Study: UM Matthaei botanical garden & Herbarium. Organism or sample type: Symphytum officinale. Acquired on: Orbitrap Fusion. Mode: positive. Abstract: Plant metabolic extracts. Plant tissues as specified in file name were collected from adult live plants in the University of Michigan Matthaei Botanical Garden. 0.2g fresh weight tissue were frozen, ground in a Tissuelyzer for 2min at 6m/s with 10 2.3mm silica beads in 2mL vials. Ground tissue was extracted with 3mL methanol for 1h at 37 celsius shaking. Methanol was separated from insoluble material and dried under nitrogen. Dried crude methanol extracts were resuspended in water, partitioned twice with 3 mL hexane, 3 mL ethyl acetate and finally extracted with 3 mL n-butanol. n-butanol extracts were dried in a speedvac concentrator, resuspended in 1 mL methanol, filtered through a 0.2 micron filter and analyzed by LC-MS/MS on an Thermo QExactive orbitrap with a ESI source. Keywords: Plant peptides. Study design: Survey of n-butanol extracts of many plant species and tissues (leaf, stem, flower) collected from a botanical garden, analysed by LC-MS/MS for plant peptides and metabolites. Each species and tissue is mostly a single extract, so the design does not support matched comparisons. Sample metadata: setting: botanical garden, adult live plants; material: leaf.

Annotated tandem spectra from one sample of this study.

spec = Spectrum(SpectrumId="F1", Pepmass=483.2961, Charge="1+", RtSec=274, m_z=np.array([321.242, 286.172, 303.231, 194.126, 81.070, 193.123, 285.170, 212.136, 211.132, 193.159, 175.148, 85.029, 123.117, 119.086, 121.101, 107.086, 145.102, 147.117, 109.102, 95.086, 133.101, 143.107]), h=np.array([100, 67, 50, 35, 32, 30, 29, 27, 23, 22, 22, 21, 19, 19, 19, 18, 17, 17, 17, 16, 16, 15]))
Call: The ion is C26H43O8+. Estimated probability 0.98.
Peaks: 321.242 C20H33O3+; 303.231 C20H31O2+; 285.170 C15H25O5+; 193.159 C13H21O+; 193.123 C12H17O2+; 175.148 C13H19+; 147.117 C11H15+; 145.102 C11H13+; 143.107 C8H15O2+; 133.101 C10H13+; 123.117 C9H15+; 121.101 C9H13+; 119.086 C9H11+; 109.102 C8H13+; 107.086 C8H11+; 95.086 C7H11+; 85.029 C4H5O2+; 81.070 C6H9+

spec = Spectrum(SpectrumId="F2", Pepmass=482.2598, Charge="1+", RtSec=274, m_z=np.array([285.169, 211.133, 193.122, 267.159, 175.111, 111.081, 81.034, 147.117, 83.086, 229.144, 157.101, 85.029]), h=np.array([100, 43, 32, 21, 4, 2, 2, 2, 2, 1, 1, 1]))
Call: Ion C21H40NO11+, likely [M+NH4]+ of C21H36O11; structure open. Estimated probability 0.97.
Peaks: 285.169 C15H25O5+; 211.133 C12H19O3+; 193.122 C12H17O2+

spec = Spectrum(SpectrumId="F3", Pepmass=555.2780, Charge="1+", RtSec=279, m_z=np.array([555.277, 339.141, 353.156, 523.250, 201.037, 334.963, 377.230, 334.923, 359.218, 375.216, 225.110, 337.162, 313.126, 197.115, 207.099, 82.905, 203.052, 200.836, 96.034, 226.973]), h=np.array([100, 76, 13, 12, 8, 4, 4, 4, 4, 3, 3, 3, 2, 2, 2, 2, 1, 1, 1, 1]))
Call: Ion C26H44NaO11+, likely [M+Na]+ of C26H44O11; structure open. Estimated probability 0.92.
Peaks: 555.277 precursor; 523.250 C25H40NaO10+ loss of CH4O; 377.230 C20H34NaO5+; 359.218 C20H32NaO4+; 353.156 C16H26NaO7+; 339.141 C15H24NaO7+; 201.037 C6H10NaO6+

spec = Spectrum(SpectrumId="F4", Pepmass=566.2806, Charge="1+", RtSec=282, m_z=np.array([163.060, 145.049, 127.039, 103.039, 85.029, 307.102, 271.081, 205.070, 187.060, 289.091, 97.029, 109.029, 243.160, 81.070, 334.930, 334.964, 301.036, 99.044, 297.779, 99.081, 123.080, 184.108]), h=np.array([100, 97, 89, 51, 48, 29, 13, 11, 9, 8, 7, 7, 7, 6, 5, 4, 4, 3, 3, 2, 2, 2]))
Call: Ion C25H44NO13+, likely [M+NH4]+ of C25H40O13; structure open. Estimated probability 0.99.
Peaks: 307.102 C12H19O9+; 289.091 C12H17O8+; 271.081 C12H15O7+; 243.160 C13H23O4+; 205.070 C8H13O6+; 187.060 C8H11O5+; 163.060 C6H11O5+; 145.049 C6H9O4+; 127.039 C6H7O3+; 109.029 C6H5O2+; 103.039 C4H7O3+; 97.029 C5H5O2+; 85.029 C4H5O2+; 81.070 C6H9+

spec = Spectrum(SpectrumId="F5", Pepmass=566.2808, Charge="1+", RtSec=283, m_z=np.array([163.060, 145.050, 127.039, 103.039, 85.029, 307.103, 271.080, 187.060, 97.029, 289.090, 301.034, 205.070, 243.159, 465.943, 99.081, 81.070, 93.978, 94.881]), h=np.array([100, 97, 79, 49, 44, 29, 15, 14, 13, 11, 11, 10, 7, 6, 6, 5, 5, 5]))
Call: Ion C25H44NO13+, likely [M+NH4]+ of C25H40O13; structure open. Estimated probability 0.99.
Peaks: 307.103 C12H19O9+; 301.034 C15H9O7+; 243.159 C13H23O4+; 205.070 C8H13O6+; 187.060 C8H11O5+; 163.060 C6H11O5+; 145.050 C6H9O4+; 127.039 C6H7O3+; 103.039 C4H7O3+; 99.081 C6H11O+; 97.029 C5H5O2+; 85.029 C4H5O2+; 81.070 C6H9+

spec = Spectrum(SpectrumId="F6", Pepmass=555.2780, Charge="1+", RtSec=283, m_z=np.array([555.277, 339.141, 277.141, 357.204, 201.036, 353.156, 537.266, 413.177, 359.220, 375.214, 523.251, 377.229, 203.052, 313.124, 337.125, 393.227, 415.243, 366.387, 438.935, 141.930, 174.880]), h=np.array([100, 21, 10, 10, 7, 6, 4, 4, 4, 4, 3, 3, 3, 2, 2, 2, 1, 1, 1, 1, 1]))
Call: Ion C26H44NaO11+, likely [M+Na]+ of C26H44O11; structure open. Estimated probability 0.99.
Peaks: 555.277 precursor; 537.266 C26H42NaO10+ loss of H2O; 523.251 C25H40NaO10+ loss of CH4O; 413.177 C18H30NaO9+; 393.227 C22H33O6+; 377.229 C20H34NaO5+; 375.214 C20H32NaO5+; 359.220 C20H32NaO4+; 357.204 C20H30NaO4+; 353.156 C16H26NaO7+; 339.141 C15H24NaO7+; 337.125 C15H22NaO7+; 277.141 C14H22NaO4+; 203.052 C6H12NaO6+; 201.036 C6H10NaO6+

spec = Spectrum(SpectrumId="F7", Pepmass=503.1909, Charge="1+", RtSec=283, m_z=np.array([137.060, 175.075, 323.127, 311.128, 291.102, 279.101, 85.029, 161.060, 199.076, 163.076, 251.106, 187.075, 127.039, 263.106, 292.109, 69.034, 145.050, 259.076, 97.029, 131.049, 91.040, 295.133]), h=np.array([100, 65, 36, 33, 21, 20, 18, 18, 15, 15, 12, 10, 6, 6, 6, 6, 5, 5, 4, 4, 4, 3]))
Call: The ion is C26H31O10+. Estimated probability 1.00.
Peaks: 323.127 C20H19O4+; 311.128 C19H19O4+; 291.102 C19H15O3+; 279.101 C18H15O3+; 263.106 C18H15O2+; 259.076 C18H11O2+; 251.106 C17H15O2+; 199.076 C13H11O2+; 187.075 C12H11O2+; 175.075 C11H11O2+; 163.076 C10H11O2+; 161.060 C10H9O2+; 145.050 C6H9O4+; 137.060 C8H9O2+; 127.039 C6H7O3+; 97.029 C5H5O2+; 85.029 C4H5O2+; 69.034 C4H5O+

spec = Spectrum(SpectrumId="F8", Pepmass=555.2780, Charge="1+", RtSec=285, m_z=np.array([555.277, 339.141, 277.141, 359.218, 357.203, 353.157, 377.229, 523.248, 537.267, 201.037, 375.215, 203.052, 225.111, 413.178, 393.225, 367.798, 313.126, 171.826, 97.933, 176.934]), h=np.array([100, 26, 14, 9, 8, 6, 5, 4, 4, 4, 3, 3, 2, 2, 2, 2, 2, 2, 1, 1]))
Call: Ion C26H44NaO11+, likely [M+Na]+ of C26H44O11; structure open. Estimated probability 0.99.
Peaks: 555.277 precursor; 537.267 C26H42NaO10+ loss of H2O; 413.178 C18H30NaO9+; 393.225 C20H34NaO6+; 377.229 C20H34NaO5+; 375.215 C20H32NaO5+; 357.203 C20H30NaO4+; 353.157 C16H26NaO7+; 339.141 C15H24NaO7+; 313.126 C13H22NaO7+; 277.141 C14H22NaO4+; 225.111 C10H18NaO4+; 203.052 C6H12NaO6+; 201.037 C6H10NaO6+

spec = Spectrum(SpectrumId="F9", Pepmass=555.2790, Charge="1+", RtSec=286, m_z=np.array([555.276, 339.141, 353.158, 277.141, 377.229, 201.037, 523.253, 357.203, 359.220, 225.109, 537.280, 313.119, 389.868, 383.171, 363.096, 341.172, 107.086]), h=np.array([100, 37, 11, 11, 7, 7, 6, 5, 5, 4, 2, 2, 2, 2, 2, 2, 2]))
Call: Ion C26H44NaO11+, likely [M+Na]+ of C26H44O11; structure open. Estimated probability 0.92.
Peaks: 555.276 precursor; 523.253 C25H40NaO10+ loss of CH4O; 383.171 C19H27O8+; 377.229 C20H34NaO5+; 359.220 C20H32NaO4+; 357.203 C20H30NaO4+; 353.158 C16H26NaO7+; 339.141 C15H24NaO7+; 277.141 C14H22NaO4+; 225.109 C10H18NaO4+; 201.037 C6H10NaO6+; 107.086 C8H11+

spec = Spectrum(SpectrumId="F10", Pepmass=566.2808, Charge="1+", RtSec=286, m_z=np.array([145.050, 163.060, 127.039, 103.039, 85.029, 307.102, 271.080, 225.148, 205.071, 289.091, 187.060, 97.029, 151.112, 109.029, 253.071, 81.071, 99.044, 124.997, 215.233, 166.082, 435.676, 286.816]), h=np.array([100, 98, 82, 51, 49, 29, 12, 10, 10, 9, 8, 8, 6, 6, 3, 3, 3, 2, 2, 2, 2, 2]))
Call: Ion C25H44NO13+, likely [M+NH4]+ of C25H40O13; structure open. Estimated probability 0.99.
Peaks: 307.102 C12H19O9+; 289.091 C12H17O8+; 271.080 C12H15O7+; 225.148 C13H21O3+; 205.071 C8H13O6+; 187.060 C8H11O5+; 163.060 C6H11O5+; 151.112 C10H15O+; 145.050 C6H9O4+; 127.039 C6H7O3+; 109.029 C6H5O2+; 103.039 C4H7O3+; 97.029 C5H5O2+; 85.029 C4H5O2+

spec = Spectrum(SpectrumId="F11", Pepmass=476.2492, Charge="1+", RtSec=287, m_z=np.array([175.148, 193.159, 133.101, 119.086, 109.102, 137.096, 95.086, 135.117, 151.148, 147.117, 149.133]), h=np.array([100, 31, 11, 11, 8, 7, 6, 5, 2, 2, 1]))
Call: Ion C22H38NO10+, likely [M+NH4]+ of C22H34O10; structure open. Estimated probability 0.97.
Ranked candidates for C22H34O10 [M+NH4]+: CC1=CC(=O)CC(C)(C)C1CCC(C)OC1OC(COC(=O)CC(=O)O)C(O)C(O)C1O (26%); none of these (74%)
Peaks: 193.159 C13H21O+; 175.148 C13H19+; 137.096 C9H13O+; 135.117 C10H15+; 133.101 C10H13+; 119.086 C9H11+; 109.102 C8H13+; 95.086 C7H11+

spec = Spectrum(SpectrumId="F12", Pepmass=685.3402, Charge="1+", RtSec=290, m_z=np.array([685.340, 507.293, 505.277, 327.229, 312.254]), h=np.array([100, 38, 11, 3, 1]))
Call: The ion is C32H54NaO14+. Estimated probability 0.91.
Peaks: 685.340 precursor; 507.293 C26H44NaO8+; 505.277 C26H42NaO8+; 327.229 C20H32NaO2+

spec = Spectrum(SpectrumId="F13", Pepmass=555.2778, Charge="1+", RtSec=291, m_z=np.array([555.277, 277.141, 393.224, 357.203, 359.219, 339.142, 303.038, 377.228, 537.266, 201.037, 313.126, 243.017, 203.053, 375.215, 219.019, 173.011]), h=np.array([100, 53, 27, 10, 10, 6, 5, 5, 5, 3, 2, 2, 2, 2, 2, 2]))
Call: Ion C26H44NaO11+, likely [M+Na]+ of C26H44O11; structure open. Estimated probability 0.97.
Peaks: 555.277 precursor; 537.266 C26H42NaO10+ loss of H2O; 393.224 C20H34NaO6+; 377.228 C20H34NaO5+; 359.219 C20H32NaO4+; 357.203 C20H30NaO4+; 339.142 C15H24NaO7+; 313.126 C13H22NaO7+; 277.141 C14H22NaO4+; 201.037 C6H10NaO6+

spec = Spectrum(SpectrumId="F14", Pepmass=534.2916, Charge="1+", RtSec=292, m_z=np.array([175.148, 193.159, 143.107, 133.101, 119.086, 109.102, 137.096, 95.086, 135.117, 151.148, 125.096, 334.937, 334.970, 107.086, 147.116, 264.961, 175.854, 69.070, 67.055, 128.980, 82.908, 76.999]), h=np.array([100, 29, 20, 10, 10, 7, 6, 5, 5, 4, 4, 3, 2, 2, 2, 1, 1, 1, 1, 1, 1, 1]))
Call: Ion C25H44NO11+, likely [M+NH4]+ of C25H40O11; structure open. Estimated probability 0.97.
Peaks: 193.159 C13H21O+; 175.148 C13H19+; 143.107 C8H15O2+; 137.096 C9H13O+; 135.117 C10H15+; 133.101 C10H13+; 119.086 C9H11+; 109.102 C8H13+; 95.086 C7H11+

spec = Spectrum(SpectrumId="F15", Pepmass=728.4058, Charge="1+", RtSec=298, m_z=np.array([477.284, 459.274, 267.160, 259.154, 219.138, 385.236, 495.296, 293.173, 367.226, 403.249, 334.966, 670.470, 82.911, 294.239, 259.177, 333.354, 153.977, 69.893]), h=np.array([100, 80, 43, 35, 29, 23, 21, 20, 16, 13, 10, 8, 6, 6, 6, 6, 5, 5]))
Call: Unknown.

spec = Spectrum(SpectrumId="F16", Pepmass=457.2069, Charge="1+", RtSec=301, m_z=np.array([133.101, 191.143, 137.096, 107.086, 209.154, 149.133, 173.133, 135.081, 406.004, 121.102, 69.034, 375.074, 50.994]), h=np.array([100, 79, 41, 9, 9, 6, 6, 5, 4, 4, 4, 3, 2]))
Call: Ion C22H33O10+, likely [M+H]+ of C22H32O10; structure open. Estimated probability 0.97.
Ranked candidates for C22H32O10 [M+H]+: CC1=CC(=O)CC(C)(C)C1C=CC(C)OC1OC(COC(=O)CC(=O)O)C(O)C(O)C1O (in silico) (19%); none of these (81%)
Peaks: 209.154 C13H21O2+; 191.143 C13H19O+; 173.133 C13H17+; 149.133 C11H17+; 137.096 C9H13O+; 135.081 C9H11O+; 133.101 C10H13+; 107.086 C8H11+

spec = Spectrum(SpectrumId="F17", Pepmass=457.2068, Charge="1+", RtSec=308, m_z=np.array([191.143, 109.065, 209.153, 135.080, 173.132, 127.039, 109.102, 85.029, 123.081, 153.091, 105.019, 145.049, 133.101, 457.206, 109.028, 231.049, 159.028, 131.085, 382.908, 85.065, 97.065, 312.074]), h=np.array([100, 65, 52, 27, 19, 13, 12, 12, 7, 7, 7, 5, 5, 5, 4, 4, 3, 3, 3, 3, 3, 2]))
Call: The ion is C22H33O10+. Estimated probability 0.99.
Peaks: 457.206 precursor; 231.049 C9H11O7+; 209.153 C13H21O2+; 191.143 C13H19O+; 173.132 C13H17+; 153.091 C9H13O2+; 145.049 C6H9O4+; 135.080 C9H11O+; 133.101 C10H13+; 127.039 C6H7O3+; 123.081 C8H11O+; 109.102 C8H13+; 109.065 C7H9O+; 109.028 C6H5O2+; 105.019 C3H5O4+; 85.029 C4H5O2+

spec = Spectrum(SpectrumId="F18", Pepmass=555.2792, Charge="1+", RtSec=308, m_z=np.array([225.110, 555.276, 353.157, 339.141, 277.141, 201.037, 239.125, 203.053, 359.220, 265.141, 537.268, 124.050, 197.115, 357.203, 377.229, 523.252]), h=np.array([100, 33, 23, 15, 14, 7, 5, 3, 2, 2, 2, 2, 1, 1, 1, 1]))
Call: Ion C26H44NaO11+, likely [M+Na]+ of C26H44O11; structure open. Estimated probability 0.97.
Peaks: 555.276 precursor; 353.157 C16H26NaO7+; 339.141 C15H24NaO7+; 277.141 C14H22NaO4+; 239.125 C11H20NaO4+; 225.110 C10H18NaO4+; 201.037 C6H10NaO6+

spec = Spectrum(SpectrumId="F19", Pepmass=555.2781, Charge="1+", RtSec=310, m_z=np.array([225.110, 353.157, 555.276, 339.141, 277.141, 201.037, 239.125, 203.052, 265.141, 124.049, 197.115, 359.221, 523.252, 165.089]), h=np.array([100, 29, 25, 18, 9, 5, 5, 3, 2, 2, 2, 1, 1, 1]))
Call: Ion C26H44NaO11+, likely [M+Na]+ of C26H44O11; structure open. Estimated probability 0.97.
Peaks: 555.276 precursor; 353.157 C16H26NaO7+; 339.141 C15H24NaO7+; 277.141 C14H22NaO4+; 239.125 C11H20NaO4+; 225.110 C10H18NaO4+; 201.037 C6H10NaO6+

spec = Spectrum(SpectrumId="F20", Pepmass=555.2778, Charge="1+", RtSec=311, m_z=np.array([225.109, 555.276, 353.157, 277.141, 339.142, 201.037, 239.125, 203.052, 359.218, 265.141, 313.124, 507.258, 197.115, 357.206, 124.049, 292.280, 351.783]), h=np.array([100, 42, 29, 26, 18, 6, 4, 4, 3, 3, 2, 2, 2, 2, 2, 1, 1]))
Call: Ion C26H44NaO11+, likely [M+Na]+ of C26H44O11; structure open. Estimated probability 0.97.
Peaks: 555.276 precursor; 353.157 C16H26NaO7+; 339.142 C15H24NaO7+; 277.141 C14H22NaO4+; 225.109 C10H18NaO4+; 201.037 C6H10NaO6+

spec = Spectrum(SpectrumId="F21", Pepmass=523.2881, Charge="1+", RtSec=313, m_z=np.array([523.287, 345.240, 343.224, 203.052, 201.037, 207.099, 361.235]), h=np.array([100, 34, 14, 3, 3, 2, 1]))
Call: Ion C26H44NaO9+, likely [M+Na]+ of C26H44O9; structure open. Estimated probability 0.99.
Peaks: 523.287 precursor; 345.240 C20H34NaO3+; 343.224 C20H32NaO3+; 207.099 C10H16NaO3+; 203.052 C6H12NaO6+; 201.037 C6H10NaO6+

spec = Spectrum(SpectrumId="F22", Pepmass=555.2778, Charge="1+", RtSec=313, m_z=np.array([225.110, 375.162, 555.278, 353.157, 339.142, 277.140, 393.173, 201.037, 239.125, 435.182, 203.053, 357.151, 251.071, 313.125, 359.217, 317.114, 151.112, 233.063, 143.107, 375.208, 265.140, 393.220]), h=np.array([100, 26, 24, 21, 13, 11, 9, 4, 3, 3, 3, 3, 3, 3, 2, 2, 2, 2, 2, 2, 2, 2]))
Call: Ion C26H44NaO11+, likely [M+Na]+ of C26H44O11; structure open. Estimated probability 0.94.
Peaks: 555.278 precursor; 393.173 C15H30NaO10+; 375.162 C15H28NaO9+; 353.157 C16H26NaO7+; 339.142 C15H24NaO7+; 277.140 C14H22NaO4+; 225.110 C10H18NaO4+; 201.037 C6H10NaO6+

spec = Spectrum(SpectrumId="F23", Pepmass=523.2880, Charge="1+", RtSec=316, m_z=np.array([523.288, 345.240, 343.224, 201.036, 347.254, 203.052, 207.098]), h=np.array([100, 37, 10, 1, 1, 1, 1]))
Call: Ion C26H44NaO9+, likely [M+Na]+ of C26H44O9; structure open. Estimated probability 0.98.
Peaks: 523.288 precursor; 345.240 C20H34NaO3+; 343.224 C20H32NaO3+

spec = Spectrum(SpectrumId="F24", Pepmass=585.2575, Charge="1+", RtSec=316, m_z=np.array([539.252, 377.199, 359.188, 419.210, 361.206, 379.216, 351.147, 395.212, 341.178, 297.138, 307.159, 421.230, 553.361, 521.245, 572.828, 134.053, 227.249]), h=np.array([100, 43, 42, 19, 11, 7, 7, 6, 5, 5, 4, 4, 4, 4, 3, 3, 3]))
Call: Unknown.

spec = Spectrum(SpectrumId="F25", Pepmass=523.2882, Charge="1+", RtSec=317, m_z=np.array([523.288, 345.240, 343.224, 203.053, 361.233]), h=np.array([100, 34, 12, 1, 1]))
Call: Ion C26H44NaO9+, likely [M+Na]+ of C26H44O9; structure open. Estimated probability 0.98.
Peaks: 523.288 precursor; 345.240 C20H34NaO3+; 343.224 C20H32NaO3+
